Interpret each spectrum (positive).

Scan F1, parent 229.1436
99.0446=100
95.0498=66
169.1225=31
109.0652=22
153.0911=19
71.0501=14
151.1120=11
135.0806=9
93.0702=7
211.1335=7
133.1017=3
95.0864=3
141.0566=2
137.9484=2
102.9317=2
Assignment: Ion C12H21O4+, likely [M+H]+ of C12H20O4; structure open. RT 70 s.
Peaks: 71.0501 C4H7O+ (loss of C8H14O3) | 93.0702 C7H9+ (loss of C5H12O4) | 95.0498 C6H7O+ (loss of C6H14O3) | 99.0446 C5H7O2+ (loss of C7H14O2) | 109.0652 C7H9O+ (loss of C5H12O3) | 135.0806 C9H11O+ (loss of C3H10O3) | 151.1120 C10H15O+ (loss of C2H6O3) | 153.0911 C9H13O2+ (loss of C3H8O2) | 169.1225 C10H17O2+ (loss of C2H4O2) | 211.1335 C12H19O3+ (loss of H2O)

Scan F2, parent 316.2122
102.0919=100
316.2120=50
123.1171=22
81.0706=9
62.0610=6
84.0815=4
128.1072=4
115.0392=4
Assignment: Ion C16H30NO5+, likely [M+H]+ of C16H29NO5; structure open. RT 60 s.
Peaks: 62.0610 C2H8NO+ | 81.0706 C6H9+ | 84.0815 C5H10N+ | 102.0919 C5H12NO+ | 123.1171 C9H15+ (loss of C7H15NO5) | 128.1072 C7H14NO+ (loss of C9H16O4) | 316.2120 C16H30NO5+ precursor
Candidates for C16H29NO5 [M+H]+, with the chance of each: 0.11 COC(=O)CCC(=O)OCCN1C(C)(C)CC(O)CC1(C)C | 0.03 CC1(C)CC(OC(=O)CCCC(=O)O)CC(C)(C)N1CCO (in silico) | 0.03 COC(=O)CCC(=O)OC1CC(C)(C)N(CCO)C(C)(C)C1 (in silico) | 0.83 something else

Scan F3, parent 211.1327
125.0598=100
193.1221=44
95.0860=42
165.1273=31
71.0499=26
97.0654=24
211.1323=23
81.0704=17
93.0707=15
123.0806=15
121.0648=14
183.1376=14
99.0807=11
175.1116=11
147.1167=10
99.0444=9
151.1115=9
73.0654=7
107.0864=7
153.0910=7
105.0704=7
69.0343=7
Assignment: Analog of Dihydroactinidiolide (CC1(C)CCCC2(C)OC(=O)C=C12); mass difference +30.0106, +CH2O. That gives C12H18O3 ([M+H]+). Treat the relationship as a lead only. RT 94 s.
Peaks: 69.0343 C4H5O+ (loss of C8H14O2) | 71.0499 C4H7O+ (loss of C8H12O2) | 73.0654 C4H9O+ (loss of C8H10O2) | 81.0704 C6H9+ (loss of C6H10O3) | 93.0707 C7H9+ (loss of C5H10O3) | 95.0860 C7H11+ (loss of C5H8O3) | 97.0654 C6H9O+ (loss of C6H10O2) | 99.0444 C5H7O2+ (loss of C7H12O) | 99.0807 C6H11O+ (loss of C6H8O2) | 105.0704 C8H9+ (loss of C4H10O3) | 107.0864 C8H11+ (loss of C4H8O3) | 121.0648 C8H9O+ (loss of C4H10O2) | 123.0806 C8H11O+ (loss of C4H8O2) | 125.0598 C7H9O2+ (loss of C5H10O) | 151.1115 C10H15O+ (loss of C2H4O2) | 153.0910 C9H13O2+ (loss of C3H6O) | 165.1273 C11H17O+ (loss of CH2O2) | 175.1116 C12H15O+ (loss of 2 H2O) | 183.1376 C11H19O2+ (loss of CO) | 193.1221 C12H17O2+ (loss of H2O) | 211.1323 C12H19O3+ precursor

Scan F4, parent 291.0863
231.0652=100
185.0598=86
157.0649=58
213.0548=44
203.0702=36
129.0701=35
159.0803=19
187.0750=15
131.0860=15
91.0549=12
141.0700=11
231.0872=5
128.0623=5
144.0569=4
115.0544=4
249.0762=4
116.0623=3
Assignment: [M+H]+, C15H14O6, CC=C1C(=O)OC23C=CC4C(C(=O)OC)=COC(OC12)C43, Plumericin [level 2]. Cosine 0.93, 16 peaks. RT 75 s.
Peaks: 91.0549 C7H7+ | 115.0544 C9H7+ (loss of C6H8O6) | 129.0701 C10H9+ (loss of C5H6O6) | 131.0860 C10H11+ (loss of C5H4O6) | 141.0700 C11H9+ (loss of C4H6O6) | 157.0649 C11H9O+ (loss of C4H6O5) | 159.0803 C11H11O+ (loss of C4H4O5) | 185.0598 C12H9O2+ (loss of C3H6O4) | 187.0750 C12H11O2+ (loss of C3H4O4) | 203.0702 C12H11O3+ (loss of C3H4O3) | 213.0548 C13H9O3+ (loss of C2H6O3) | 231.0652 C13H11O4+ (loss of C2H4O2) | 249.0762 C13H13O5+ (loss of C2H2O)

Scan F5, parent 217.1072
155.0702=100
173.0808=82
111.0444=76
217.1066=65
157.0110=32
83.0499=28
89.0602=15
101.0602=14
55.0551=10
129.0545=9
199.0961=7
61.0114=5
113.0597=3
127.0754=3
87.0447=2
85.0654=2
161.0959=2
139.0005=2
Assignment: The ion is C10H17O5+. RT 92 s.
Peaks: 55.0551 C4H7+ (loss of C6H10O5) | 83.0499 C5H7O+ (loss of C5H10O4) | 89.0602 C4H9O2+ (loss of C6H8O3) | 101.0602 C5H9O2+ (loss of C5H8O3) | 111.0444 C6H7O2+ (loss of C4H10O3) | 129.0545 C6H9O3+ (loss of C4H8O2) | 155.0702 C8H11O3+ (loss of C2H6O2) | 173.0808 C8H13O4+ (loss of C2H4O) | 199.0961 C10H15O4+ (loss of H2O) | 217.1066 C10H17O5+ precursor

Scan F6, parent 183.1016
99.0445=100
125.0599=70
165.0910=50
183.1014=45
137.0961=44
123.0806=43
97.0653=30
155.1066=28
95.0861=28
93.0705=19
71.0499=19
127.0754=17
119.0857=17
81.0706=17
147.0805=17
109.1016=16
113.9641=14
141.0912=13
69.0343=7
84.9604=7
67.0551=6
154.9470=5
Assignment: The ion is C10H15O3+. RT 57 s.
Peaks: 67.0551 C5H7+ (loss of C5H8O3) | 69.0343 C4H5O+ (loss of C6H10O2) | 71.0499 C4H7O+ (loss of C6H8O2) | 81.0706 C6H9+ (loss of C4H6O3) | 93.0705 C7H9+ (loss of C3H6O3) | 95.0861 C7H11+ (loss of C3H4O3) | 97.0653 C6H9O+ (loss of C4H6O2) | 99.0445 C5H7O2+ (loss of C5H8O) | 109.1016 C8H13+ (loss of C2H2O3) | 119.0857 C9H11+ (loss of CH2O2 + H2O) | 123.0806 C8H11O+ (loss of C2H4O2) | 125.0599 C7H9O2+ (loss of C3H6O) | 127.0754 C7H11O2+ (loss of C3H4O) | 137.0961 C9H13O+ (loss of CH2O2) | 141.0912 C8H13O2+ (loss of C2H2O) | 147.0805 C10H11O+ (loss of 2 H2O) | 155.1066 C9H15O2+ (loss of CO) | 165.0910 C10H13O2+ (loss of H2O) | 183.1014 C10H15O3+ precursor

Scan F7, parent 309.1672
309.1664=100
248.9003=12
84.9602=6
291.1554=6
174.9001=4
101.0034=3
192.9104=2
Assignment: No annotation. RT 86 s.

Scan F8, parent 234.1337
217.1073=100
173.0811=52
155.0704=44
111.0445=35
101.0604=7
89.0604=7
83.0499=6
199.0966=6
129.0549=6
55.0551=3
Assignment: The ion is C10H20NO5+. RT 90 s.
Peaks: 83.0499 C5H7O+ (loss of C5H13NO4) | 89.0604 C4H9O2+ (loss of C6H11NO3) | 101.0604 C5H9O2+ (loss of C5H11NO3) | 111.0445 C6H7O2+ (loss of C4H13NO3) | 129.0549 C6H9O3+ (loss of C4H11NO2) | 155.0704 C8H11O3+ (loss of C2H9NO2) | 173.0811 C8H13O4+ (loss of C2H7NO) | 199.0966 C10H15O4+ (loss of H2O + NH3) | 217.1073 C10H17O5+ (loss of NH3)

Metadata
Organism: Croton thorelii
Mass spectrometer: Q Exactive
Extract: ethyl acetate (100%)
Material: leaves
Method: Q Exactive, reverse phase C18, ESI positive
Title: sdiv ecometabolomics toydataset
Accession: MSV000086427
